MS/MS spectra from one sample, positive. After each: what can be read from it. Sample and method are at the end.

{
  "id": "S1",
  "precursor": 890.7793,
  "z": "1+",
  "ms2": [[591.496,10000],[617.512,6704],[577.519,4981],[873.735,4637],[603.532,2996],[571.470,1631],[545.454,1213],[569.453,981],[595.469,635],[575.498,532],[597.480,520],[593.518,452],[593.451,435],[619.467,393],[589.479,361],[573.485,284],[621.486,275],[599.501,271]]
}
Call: Ion C55H104NO7+, likely [M+NH4]+ of C55H100O7; structure open. Estimated probability 0.99. Retention 9.6 min.
Peaks: 545.454 = C35H61O4+ | 577.519 = C37H69O4+ | 591.496 = C37H67O5+ | 593.518 = C37H69O5+ | 603.532 = C39H71O4+ | 617.512 = C39H69O5+

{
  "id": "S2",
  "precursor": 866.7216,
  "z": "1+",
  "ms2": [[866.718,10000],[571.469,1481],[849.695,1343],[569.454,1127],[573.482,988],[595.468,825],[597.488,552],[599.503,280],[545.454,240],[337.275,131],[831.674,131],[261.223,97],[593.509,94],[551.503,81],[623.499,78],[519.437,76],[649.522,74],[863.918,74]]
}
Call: Lipid: TG 52:7 (C55H92O6, [M+NH4]+). Retention 9.7 min.
Peaks: 261.223 = C18H29O+ | 337.275 = C21H37O3+ | 545.454 = C35H61O4+ | 551.503 = C35H67O4+ | 569.454 = C37H61O4+ | 571.469 = C37H63O4+ | 597.488 = C39H65O4+ | 599.503 = C39H67O4+ | 649.522 = C43H69O4+ | 849.695 = C55H93O6+ | 866.718 = C55H96NO6+ (precursor)

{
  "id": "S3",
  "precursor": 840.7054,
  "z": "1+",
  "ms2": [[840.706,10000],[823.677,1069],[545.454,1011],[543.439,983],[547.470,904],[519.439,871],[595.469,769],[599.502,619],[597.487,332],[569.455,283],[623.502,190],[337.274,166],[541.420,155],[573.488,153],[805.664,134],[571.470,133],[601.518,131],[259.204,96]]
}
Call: triacylglycerol; TG 50:6; C53H90O6; [M+NH4]+. Only the total of carbons and double bonds is known. Retention 9.6 min.
Peaks: 337.274 = C21H37O3+ | 519.439 = C33H59O4+ | 543.439 = C35H59O4+ | 545.454 = C35H61O4+ | 547.470 = C35H63O4+ | 569.455 = C37H61O4+ | 571.470 = C37H63O4+ | 573.488 = C37H65O4+ | 595.469 = C39H63O4+ | 597.487 = C39H65O4+ | 599.502 = C39H67O4+ | 601.518 = C39H69O4+ | 623.502 = C41H67O4+ | 823.677 = C53H91O6+ | 840.706 = C53H94NO6+ (precursor)

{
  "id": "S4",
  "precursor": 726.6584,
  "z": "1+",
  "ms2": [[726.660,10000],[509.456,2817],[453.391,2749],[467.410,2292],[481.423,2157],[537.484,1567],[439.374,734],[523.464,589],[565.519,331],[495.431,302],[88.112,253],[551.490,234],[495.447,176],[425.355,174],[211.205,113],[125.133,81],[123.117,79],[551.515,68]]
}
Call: Level 3: TG 41:0 | C44H84O6 | [M+NH4]+. Retention 9.6 min.
Peaks: 88.112 = C5H14N+ | 467.410 = C29H55O4+ | 481.423 = C30H57O4+ | 509.456 = C32H61O4+ | 565.519 = C36H69O4+ | 726.660 = C44H88NO6+ (precursor)

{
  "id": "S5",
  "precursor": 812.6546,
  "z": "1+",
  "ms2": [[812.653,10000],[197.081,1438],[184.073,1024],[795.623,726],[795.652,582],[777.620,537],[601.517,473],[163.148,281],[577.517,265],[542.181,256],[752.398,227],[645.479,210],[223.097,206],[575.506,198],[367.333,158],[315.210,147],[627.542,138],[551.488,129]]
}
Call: The ion is best explained as C47H91NO7P+. Retention 9.6 min.
Peaks: 163.148 = C12H19+ | 184.073 = C5H15NO4P+ | 197.081 = C10H13O4+ | 223.097 = C12H15O4+ | 575.506 = C37H67O4+ | 577.517 = C37H69O4+ | 601.517 = C39H69O4+ | 777.620 = C47H86O6P+ | 795.623 = C47H88O7P+ | 795.652 = C47H90NO6P+• | 812.653 = C47H91NO7P+ (precursor)

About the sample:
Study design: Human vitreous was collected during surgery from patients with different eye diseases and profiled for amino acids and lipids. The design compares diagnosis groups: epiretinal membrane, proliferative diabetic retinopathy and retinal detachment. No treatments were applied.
Method: positive mode
Run type: pooled QC
Data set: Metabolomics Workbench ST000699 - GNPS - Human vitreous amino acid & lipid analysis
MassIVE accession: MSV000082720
